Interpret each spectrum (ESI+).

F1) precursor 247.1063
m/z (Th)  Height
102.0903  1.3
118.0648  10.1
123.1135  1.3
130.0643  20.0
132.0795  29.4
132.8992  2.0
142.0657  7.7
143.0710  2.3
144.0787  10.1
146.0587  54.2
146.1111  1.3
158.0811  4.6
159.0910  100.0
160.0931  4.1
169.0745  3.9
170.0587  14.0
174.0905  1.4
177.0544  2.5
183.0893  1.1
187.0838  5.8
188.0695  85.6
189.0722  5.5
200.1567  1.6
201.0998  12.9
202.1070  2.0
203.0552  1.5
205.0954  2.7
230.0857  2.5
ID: Putatively N-Acetyltryptophan (C13H14N2O3, [M+H]+): CC(=O)NC(Cc1c[nH]c2ccccc12)C(=O)O. (Organic acids and derivatives > Carboxylic acids and derivatives). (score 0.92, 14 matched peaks). Retention time: 4.7 min. Collision energy 17.3.
Annotated peaks: 201.0998 C12H13N2O+ (CH2O2 lost); 188.0695 C11H10NO2+ (piece *C(Cc1c[nH]c2ccccc12)C(=O)O); 183.0893 C12H11N2+ (CH2O2 + H2O lost); 170.0587 C11H8NO+ (C2H7NO2 lost); 169.0745 C11H9N2+ (C2H6O3 lost); 159.0910 C10H11N2+ tryptophan immonium; 146.0587 C9H8NO+; 144.0787 C10H10N+; 132.0795 C9H10N+ (piece *Cc1c[nH]c2ccccc12); 130.0643 C9H8N+ indolylmethyl (quinolinium); 118.0648 C8H8N+ (piece *c1c[nH]c2ccccc12)

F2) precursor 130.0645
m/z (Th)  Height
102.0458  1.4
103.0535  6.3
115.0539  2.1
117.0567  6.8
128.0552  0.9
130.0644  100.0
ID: The ion is C9H8N+. Retention time: 4.8 min. Collision energy 8.
Annotated peaks: 130.0644 precursor; 117.0567 C8H7N+•; 103.0535 C8H7+ (HCN lost); 102.0458 C8H6+•

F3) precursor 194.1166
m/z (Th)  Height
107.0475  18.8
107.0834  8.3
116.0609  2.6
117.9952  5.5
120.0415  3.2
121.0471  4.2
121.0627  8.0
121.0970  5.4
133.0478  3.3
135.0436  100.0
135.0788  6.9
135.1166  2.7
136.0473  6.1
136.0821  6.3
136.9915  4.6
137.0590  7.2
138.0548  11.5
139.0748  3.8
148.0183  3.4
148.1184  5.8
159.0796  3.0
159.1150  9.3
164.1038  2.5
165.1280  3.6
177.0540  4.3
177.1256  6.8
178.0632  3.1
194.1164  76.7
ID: The ion is C11H16NO2+. Retention time: 4.8 min. Collision energy 13.
Annotated peaks: 194.1164 precursor; 138.0548 C7H8NO2+ (C4H8 lost); 137.0590 C8H9O2+ (C3H7N lost); 135.0788 C9H11O+ (C2H5NO lost); 135.0436 C8H7O2+ (C3H9N lost); 107.0475 C7H7O+ (C4H9NO lost)

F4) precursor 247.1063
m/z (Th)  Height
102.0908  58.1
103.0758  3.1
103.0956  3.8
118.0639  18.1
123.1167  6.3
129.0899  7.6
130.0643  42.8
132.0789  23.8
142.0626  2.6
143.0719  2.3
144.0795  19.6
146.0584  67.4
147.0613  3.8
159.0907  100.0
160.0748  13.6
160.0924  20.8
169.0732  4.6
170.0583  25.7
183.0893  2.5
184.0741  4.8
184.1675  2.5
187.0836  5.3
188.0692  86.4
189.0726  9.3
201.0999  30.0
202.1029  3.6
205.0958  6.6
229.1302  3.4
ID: [M+H]+, C13H14N2O3, CC(=O)NC(Cc1c[nH]c2ccccc12)C(=O)O, N-Acetyltryptophan [level 2]. Belongs to Carboxylic acids and derivatives. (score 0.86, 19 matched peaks). Retention time: 4.8 min. Collision energy 17.3.
Annotated peaks: 205.0958 C11H13N2O2+ (C2H2O lost); 201.0999 C12H13N2O+ (CH2O2 lost); 188.0692 C11H10NO2+ (piece *C(Cc1c[nH]c2ccccc12)C(=O)O); 184.0741 C12H10NO+ (CH5NO2 lost); 183.0893 C12H11N2+ (CH2O2 + H2O lost); 170.0583 C11H8NO+ (C2H7NO2 lost); 160.0748 C10H10NO+ (C3H5NO2 lost); 159.0907 C10H11N2+ tryptophan immonium; 146.0584 C9H8NO+; 144.0795 C10H10N+; 132.0789 C9H10N+ (piece *Cc1c[nH]c2ccccc12); 130.0643 C9H8N+ indolylmethyl (quinolinium); 118.0639 C8H8N+ (piece *c1c[nH]c2ccccc12)

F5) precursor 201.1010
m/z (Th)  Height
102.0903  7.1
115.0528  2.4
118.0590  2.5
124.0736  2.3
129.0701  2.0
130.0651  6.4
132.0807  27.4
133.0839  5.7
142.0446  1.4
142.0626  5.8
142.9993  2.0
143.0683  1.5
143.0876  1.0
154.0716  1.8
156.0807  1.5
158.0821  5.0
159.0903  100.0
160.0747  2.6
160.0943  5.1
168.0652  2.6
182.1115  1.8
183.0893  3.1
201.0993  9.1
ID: The ion is C12H13N2O+. Possibly formed in the source. Retention time: 4.9 min. Collision energy 14.
Annotated peaks: 201.0993 precursor; 159.0903 C10H11N2+ (C2H2O lost); 132.0807 C9H10N+ (C3H3NO lost)

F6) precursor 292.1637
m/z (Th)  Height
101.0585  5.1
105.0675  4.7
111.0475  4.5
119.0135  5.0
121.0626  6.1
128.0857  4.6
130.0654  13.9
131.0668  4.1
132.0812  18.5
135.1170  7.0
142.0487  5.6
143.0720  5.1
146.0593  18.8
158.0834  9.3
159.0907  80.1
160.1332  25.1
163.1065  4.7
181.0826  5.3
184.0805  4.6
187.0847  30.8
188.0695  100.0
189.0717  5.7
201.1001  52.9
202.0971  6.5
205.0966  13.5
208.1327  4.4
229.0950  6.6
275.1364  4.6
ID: Ion C15H22N3O3+, likely [M+NH4]+ of C15H18N2O3; structure open. Class: Carboxylic acids and derivatives. Retention time: 4.9 min. Collision energy 21.
Chance of each structure for C15H18N2O3 [M+NH4]+: 0.13 ethyl (2S)-2-acetamido-3-(1H-indol-3-yl)propanoate, CCOC(=O)C(Cc1c[nH]c2ccccc12)NC(C)=O; 0.11 3-(1H-indol-3-yl)-2-(2-methylpropanamido)propanoic acid, CC(C)C(=O)NC(Cc1c[nH]c2ccccc12)C(=O)O; 0.07 C4:0 N-Acyl Tryptophan, CCCC(=O)NC(Cc1c[nH]c2ccccc12)C(=O)O (in silico); 0.69 not listed
Annotated peaks: 275.1364 C15H19N2O3+ (NH3 lost); 229.0950 C13H13N2O2+ (C2H9NO lost); 201.1001 C12H13N2O+ (C3H9NO2 lost); 188.0695 C11H10NO2+; 187.0847 C11H11N2O+; 163.1065 C6H15N2O3+; 159.0907 C10H11N2+; 146.0593 C9H8NO+; 142.0487 C6H8NO3+; 101.0585 C5H9O2+

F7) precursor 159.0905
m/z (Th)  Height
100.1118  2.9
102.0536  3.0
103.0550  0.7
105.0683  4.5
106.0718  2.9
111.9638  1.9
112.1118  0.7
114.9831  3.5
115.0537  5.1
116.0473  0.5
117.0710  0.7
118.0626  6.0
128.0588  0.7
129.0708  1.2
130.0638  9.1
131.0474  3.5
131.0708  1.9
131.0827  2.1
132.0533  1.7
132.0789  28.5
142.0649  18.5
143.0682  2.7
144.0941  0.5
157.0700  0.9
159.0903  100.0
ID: The ion is C10H11N2+. Possibly formed in the source. Retention time: 4.9 min. Collision energy 10.
Annotated peaks: 159.0903 precursor; 142.0649 C10H8N+ (NH3 lost); 132.0789 C9H10N+ (HCN lost); 130.0638 C9H8N+ (CH3N lost); 115.0537 C9H7+ (CH4N2 lost); 105.0683 C8H9+ (C2H2N2 lost)

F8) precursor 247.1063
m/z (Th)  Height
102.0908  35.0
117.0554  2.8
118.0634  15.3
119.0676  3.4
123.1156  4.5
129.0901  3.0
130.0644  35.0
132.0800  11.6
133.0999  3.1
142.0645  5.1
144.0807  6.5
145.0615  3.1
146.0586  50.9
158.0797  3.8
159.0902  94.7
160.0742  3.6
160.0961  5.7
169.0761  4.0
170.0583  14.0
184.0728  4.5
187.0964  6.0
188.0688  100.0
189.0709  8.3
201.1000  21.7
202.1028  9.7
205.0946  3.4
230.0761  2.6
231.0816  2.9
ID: Neutral formula C13H14N2O3 ([M+H]+); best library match N-Acetyltryptophan, SMILES N(C(C)=O)C(Cc1c[nH]c2ccccc12)C(=O)O. (Carboxylic acids and derivatives). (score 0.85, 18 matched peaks). Retention time: 5.0 min. Collision energy 17.3.
Annotated peaks: 205.0946 C11H13N2O2+ (C2H2O lost); 201.1000 C12H13N2O+ (CH2O2 lost); 188.0688 C11H10NO2+ (piece *C(Cc1c[nH]c2ccccc12)C(=O)O); 170.0583 C11H8NO+ (C2H7NO2 lost); 160.0742 C10H10NO+ (C3H5NO2 lost); 159.0902 C10H11N2+ tryptophan immonium; 158.0797 C7H12NO3+ (C6H3N lost); 146.0586 C9H8NO+; 142.0645 C10H8N+; 132.0800 C9H10N+ (piece *Cc1c[nH]c2ccccc12); 130.0644 C9H8N+ indolylmethyl (quinolinium); 118.0634 C8H8N+ (piece *c1c[nH]c2ccccc12)

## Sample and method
Organism or sample type: Homo sapiens
MS platform: Agilent 6550 QTOF
Method: RPLC positive mode
Material: follicular fluid
Sample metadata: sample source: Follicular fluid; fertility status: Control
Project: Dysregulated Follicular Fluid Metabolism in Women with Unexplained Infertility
